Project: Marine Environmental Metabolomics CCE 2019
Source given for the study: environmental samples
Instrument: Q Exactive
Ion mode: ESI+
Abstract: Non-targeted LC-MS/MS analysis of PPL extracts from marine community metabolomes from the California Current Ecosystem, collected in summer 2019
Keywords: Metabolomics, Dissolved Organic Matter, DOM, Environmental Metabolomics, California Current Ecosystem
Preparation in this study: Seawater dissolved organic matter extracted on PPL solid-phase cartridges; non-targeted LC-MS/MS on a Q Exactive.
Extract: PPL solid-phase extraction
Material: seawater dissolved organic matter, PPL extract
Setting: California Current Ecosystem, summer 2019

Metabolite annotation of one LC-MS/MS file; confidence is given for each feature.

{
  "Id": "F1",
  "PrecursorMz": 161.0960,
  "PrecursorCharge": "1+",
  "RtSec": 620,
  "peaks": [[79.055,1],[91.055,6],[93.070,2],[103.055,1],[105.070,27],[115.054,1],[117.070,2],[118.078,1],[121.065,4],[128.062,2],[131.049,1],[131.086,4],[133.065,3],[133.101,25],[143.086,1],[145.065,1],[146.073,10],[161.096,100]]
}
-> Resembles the [M+H]+ spectrum of 4-Phenyl-3-buten-2-one (CC(=O)C=Cc1ccccc1, m/z 147.0804); the precursor differs by +CH2. Formula C11H12O, [M+H]+. Likely change: one more CH2 (methylated form or homolog). The formula is firmer than the structure.

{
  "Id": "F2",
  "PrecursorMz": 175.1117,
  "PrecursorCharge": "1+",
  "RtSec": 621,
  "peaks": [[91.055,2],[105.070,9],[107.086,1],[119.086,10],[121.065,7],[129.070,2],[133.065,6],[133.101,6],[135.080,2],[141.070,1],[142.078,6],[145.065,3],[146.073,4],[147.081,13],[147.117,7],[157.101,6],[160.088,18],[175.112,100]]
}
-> The ion is C12H15O+.

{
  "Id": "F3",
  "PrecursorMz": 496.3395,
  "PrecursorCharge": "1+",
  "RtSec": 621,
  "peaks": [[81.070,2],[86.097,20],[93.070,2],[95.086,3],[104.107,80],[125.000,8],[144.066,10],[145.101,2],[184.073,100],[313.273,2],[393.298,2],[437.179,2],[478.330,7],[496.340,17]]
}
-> Fragments are those of a lysophosphatidylcholine. Mass fits LPC 16:0, C24H50NO7P, as [M+H]+.

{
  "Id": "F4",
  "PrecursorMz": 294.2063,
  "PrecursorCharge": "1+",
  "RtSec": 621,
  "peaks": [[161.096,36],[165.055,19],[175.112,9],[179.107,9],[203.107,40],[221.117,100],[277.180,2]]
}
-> The ion is C17H28NO3+. Class: Benzene and substituted derivatives.

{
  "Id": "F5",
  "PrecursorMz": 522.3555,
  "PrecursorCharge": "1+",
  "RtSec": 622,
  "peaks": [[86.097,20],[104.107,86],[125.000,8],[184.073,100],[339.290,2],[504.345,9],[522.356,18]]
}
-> lysophosphatidylcholine; LPC 18:1; C26H52NO7P; [M+H]+.

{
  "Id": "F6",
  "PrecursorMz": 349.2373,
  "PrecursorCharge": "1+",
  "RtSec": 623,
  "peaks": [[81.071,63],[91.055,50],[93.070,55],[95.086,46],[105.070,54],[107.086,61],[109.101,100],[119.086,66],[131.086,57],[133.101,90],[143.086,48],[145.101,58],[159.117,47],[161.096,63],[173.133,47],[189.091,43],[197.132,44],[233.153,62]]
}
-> The ion is C21H33O4+.

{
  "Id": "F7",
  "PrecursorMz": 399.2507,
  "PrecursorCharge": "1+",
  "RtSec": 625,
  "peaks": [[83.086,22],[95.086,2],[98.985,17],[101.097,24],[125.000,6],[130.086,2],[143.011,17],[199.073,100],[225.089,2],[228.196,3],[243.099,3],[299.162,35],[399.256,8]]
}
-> Assigned ions: 299.162 C12H28O6P+, 199.073 C6H16O5P+, 101.097 C6H13O+. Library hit: Tri(butoxyethyl)phosphate; C18H39O7P; [M+H]+; C(CCC)OCCOP(=O)(OCCOCCCC)OCCOCCCC.

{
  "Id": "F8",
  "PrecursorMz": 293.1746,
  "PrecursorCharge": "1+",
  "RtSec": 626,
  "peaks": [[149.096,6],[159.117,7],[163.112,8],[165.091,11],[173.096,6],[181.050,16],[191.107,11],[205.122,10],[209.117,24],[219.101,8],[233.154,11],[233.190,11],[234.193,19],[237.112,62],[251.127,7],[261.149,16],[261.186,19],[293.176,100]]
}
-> The ion is C17H25O4+.

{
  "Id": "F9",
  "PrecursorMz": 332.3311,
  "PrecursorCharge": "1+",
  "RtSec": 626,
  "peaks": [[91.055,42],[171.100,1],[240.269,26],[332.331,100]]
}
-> [M]+ of C23H42N: Benzyl-dimethyl-tetradecylammonium, CCCCCCCCCCCCCC[N+](C)(C)Cc1ccccc1, or an isomer much like it. Class: Benzene and substituted derivatives.
Ranked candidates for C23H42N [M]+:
- 0.98 Benzyl-dimethyl-tetradecylammonium, CCCCCCCCCCCCCC[N+](C)(C)Cc1ccccc1
- 0.02 other

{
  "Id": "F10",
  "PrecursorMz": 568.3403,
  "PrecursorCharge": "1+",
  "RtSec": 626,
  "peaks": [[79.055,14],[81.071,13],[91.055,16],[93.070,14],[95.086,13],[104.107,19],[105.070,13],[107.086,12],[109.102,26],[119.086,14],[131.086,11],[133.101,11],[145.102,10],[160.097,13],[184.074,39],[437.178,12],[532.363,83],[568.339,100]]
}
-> [M+H]+ of LPC 22:6, C30H50NO7P (rule-based lipid annotation).

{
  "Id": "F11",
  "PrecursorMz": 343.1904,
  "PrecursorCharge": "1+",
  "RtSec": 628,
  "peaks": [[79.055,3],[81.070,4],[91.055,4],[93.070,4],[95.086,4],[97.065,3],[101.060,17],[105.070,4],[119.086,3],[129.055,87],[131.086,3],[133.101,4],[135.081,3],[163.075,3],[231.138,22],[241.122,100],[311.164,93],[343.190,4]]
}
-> Ion C21H27O4+, likely [M+H]+ of C21H26O4; structure open.

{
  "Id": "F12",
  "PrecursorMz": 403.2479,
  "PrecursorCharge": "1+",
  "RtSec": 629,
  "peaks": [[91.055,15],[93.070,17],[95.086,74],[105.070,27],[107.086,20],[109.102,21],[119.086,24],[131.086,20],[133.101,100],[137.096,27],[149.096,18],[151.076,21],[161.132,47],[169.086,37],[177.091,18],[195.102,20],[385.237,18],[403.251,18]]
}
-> The ion is C24H35O5+.
